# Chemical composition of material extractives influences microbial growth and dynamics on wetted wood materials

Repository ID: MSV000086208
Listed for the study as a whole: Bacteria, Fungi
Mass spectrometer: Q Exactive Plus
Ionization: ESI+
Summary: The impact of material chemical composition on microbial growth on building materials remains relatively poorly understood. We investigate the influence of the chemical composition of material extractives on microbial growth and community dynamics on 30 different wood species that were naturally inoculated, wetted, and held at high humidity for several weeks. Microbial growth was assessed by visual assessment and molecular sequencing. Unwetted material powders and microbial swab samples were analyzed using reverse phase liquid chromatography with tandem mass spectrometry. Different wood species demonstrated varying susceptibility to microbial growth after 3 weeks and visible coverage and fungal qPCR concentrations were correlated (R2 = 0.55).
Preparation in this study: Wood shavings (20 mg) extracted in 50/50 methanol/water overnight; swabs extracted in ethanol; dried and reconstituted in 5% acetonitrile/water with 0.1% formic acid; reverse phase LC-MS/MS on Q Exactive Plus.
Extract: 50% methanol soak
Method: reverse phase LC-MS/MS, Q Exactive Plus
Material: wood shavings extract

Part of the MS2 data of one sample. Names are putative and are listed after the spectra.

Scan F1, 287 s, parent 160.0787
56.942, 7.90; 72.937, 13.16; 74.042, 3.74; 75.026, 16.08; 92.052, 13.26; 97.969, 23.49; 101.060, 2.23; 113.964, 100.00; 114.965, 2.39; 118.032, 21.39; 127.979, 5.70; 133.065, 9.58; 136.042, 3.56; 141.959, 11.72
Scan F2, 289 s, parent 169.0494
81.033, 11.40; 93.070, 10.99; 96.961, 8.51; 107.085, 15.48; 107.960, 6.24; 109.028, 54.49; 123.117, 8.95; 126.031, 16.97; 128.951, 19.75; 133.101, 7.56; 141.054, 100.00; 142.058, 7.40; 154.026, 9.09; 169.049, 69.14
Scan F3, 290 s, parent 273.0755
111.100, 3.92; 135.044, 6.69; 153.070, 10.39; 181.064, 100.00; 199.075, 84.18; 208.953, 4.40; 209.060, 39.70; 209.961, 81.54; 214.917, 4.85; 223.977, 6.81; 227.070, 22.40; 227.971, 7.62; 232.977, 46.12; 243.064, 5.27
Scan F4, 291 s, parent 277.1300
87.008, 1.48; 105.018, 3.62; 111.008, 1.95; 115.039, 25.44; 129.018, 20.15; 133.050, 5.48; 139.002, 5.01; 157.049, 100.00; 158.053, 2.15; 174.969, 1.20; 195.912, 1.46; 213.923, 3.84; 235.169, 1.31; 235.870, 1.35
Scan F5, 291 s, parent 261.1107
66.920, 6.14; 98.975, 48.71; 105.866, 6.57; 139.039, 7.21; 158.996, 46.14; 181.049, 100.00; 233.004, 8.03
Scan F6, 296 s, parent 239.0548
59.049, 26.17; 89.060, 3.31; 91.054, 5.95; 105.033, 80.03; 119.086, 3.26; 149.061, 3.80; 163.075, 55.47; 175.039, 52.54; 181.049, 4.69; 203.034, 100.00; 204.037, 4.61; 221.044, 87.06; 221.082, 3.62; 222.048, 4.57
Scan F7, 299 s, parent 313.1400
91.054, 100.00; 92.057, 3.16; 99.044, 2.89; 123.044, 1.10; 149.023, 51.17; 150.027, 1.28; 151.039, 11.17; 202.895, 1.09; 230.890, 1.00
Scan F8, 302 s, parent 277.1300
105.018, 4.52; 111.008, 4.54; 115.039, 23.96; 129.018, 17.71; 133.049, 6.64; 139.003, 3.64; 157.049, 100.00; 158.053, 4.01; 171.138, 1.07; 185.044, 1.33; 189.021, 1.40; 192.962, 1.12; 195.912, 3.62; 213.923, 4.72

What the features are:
F1 (160.0787): Unknown.
F2 (169.0494): C8H9O4+; most likely C8H8O4 as [M+H]+. No structure assigned. Estimated probability 0.99.
Peak assignments: m/z 81.033 C5H5O+; m/z 109.028 C6H5O2+; m/z 141.054 C7H9O3+; m/z 169.049 precursor
Structure candidates for C8H8O4 [M+H]+, most likely first: 2,6-Dimethoxyquinone, COC1=CC(=O)C=C(OC)C1=O, p=16%; 2,5-Dimethoxy-1,4-benzoquinone, COC1=CC(=O)C(OC)=CC1=O, p=10%; 4,5-dimethoxycyclohexa-3,5-diene-1,2-dione, COC1=CC(=O)C(=O)C=C1OC, p=4%; 3,5-dimethoxycyclohexa-3,5-diene-1,2-dione, COC1=CC(=O)C(=O)C(OC)=C1, p=4%; other, p=66%
F3 (273.0755): C15H13O5+; most likely C15H12O5 as [M+H]+. No structure assigned. Estimated probability 0.97.
Peak assignments: m/z 135.044 C8H7O2+; m/z 153.070 C12H9+; m/z 181.064 C13H9O+; m/z 199.075 C13H11O2+; m/z 209.060 C14H9O2+; m/z 227.070 C14H11O3+; m/z 243.064 C14H11O4+
F4 (277.1300): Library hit: Triethyl citrate; C12H20O7; [M+H]+; CCOC(=O)CC(O)(CC(=O)OCC)C(=O)OCC.
Peak assignments: m/z 87.008 C3H3O3+; m/z 105.018 C3H5O4+; m/z 111.008 C5H3O3+; m/z 115.039 C5H7O3+; m/z 129.018 C5H5O4+; m/z 133.050 C5H9O4+; m/z 157.049 C7H9O4+
F5 (261.1107): No annotation.
F6 (239.0548): C11H11O6+; most likely C11H10O6 as [M+H]+. No structure assigned.
Peak assignments: m/z 59.049 C3H7O+; m/z 91.054 C7H7+; m/z 105.033 C7H5O+; m/z 175.039 C10H7O3+; m/z 181.049 C9H9O4+; m/z 203.034 C11H7O4+; m/z 221.044 C11H9O5+
F7 (313.1400): Benzyl butyl phthalate, CCCCOC(=O)c1ccccc1C(=O)OCc1ccccc1 or a close isomer (C19H20O4, [M+H]+). Likely class: Benzene and substituted derivatives.
Peak assignments: m/z 91.054 C7H7+; m/z 149.023 C8H5O3+; m/z 151.039 C8H7O3+
Structure candidates for C19H20O4 [M+H]+, most likely first: Benzyl butyl phthalate, CCCCOC(=O)c1ccccc1C(=O)OCc1ccccc1, p=48%; other, p=52%
F8 (277.1300): C12H20O7, seen as [M+H]+. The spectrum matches Triethyl citrate, CCOC(=O)CC(O)(CC(=O)OCC)C(=O)OCC (MSI level 2). Regioisomers cannot be ruled out by MS2.
Peak assignments: m/z 105.018 C3H5O4+; m/z 111.008 C5H3O3+; m/z 115.039 C5H7O3+; m/z 129.018 C5H5O4+; m/z 133.049 C5H9O4+; m/z 157.049 C7H9O4+
